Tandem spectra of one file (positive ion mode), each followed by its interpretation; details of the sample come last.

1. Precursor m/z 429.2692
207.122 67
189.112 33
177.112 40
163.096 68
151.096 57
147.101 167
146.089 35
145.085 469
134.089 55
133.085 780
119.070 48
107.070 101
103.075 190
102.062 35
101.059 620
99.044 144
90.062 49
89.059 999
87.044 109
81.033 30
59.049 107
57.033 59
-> C19H41O10+; most likely C19H40O10 as [M+H]+. No structure assigned. Estimated probability 0.99. Retention 3.7 min.
Chance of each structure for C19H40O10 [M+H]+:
nonaethylene glycol monomethyl ether, COCCOCCOCCOCCOCCOCCOCCOCCOCCO 11%
something else 89%

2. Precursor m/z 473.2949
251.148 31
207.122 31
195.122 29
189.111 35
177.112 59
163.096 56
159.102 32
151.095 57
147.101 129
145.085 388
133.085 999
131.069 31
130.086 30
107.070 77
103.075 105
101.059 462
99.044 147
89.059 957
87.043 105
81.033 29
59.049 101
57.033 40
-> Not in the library, but it fragments like undecaethylene glycol (OCCOCCOCCOCCOCCOCCOCCOCCOCCOCCOCCO) offset by -30.0106 = -CH2O. That gives C21H44O11 ([M+H]+). The link is tentative. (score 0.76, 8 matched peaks). Retention 3.9 min.

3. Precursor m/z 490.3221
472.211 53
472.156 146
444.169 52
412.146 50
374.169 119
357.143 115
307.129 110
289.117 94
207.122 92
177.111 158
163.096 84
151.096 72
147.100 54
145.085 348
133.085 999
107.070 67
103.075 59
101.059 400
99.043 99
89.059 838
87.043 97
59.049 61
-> C21H48NO11+; most likely C21H44O11 as [M+NH4]+. No structure assigned. Estimated probability 0.97. Retention 4.0 min.
Chance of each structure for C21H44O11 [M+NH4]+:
COCCOCCOCCOCCOCCOCCOCCOCCOCCOCCO 9%
CC(O)COCCOCCOCCOCCOCCOCCOCCOCCOCCO 4%
something else 87%

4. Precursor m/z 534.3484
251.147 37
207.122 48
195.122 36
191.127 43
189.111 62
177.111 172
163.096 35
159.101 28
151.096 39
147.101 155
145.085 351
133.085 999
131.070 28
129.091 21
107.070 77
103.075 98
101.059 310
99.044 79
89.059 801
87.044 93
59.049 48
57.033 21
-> C23H52NO12+; most likely C23H48O12 as [M+NH4]+. No structure assigned. Estimated probability 0.93. Retention 4.1 min.
Chance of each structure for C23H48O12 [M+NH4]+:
COCCOCCOCCOCCOCCOCCOCCOCCOCCOCCOCCO 17%
CC(O)COCCOCCOCCOCCOCCOCCOCCOCCOCCOCCO 8%
something else 75%

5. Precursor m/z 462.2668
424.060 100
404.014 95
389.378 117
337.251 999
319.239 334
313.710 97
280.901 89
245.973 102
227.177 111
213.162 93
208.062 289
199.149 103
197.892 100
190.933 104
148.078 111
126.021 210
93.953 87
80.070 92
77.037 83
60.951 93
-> No confident match or formula. Retention 5.7 min.

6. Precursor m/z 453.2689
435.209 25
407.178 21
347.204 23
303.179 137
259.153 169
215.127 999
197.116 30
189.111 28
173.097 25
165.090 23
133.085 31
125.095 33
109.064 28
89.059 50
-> C21H41O10+; most likely C21H40O10 as [M+H]+. No structure assigned. Estimated probability 0.96. Retention 5.7 min.
Chance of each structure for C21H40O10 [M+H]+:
O=C(CCCCCCCC(=O)OCCOCCOCCO)OCCOCCOCCO (in silico) 9%
O=C(O)CCCCCCCC(=O)OCCOCCOCCOCCOCCOCCO (in silico) 4%
something else 87%

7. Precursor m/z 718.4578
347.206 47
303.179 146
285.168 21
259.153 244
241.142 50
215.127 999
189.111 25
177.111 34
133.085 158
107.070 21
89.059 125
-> C33H68NO15+; most likely C33H64O15 as [M+NH4]+. No structure assigned. Estimated probability 0.93. Retention 6.2 min.

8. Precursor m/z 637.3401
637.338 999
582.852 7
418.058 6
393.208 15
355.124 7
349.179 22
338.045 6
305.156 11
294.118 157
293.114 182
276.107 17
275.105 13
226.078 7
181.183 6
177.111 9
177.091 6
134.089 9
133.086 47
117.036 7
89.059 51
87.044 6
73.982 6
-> C28H54NaO14+; most likely C28H54O14 as [M+Na]+. No structure assigned. Another ion of the same compound would help confirm this. Estimated probability 0.92. Retention 6.2 min.

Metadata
Source given for the study: environmental samples
Instrument: LTQ Orbitrap Elite
Material: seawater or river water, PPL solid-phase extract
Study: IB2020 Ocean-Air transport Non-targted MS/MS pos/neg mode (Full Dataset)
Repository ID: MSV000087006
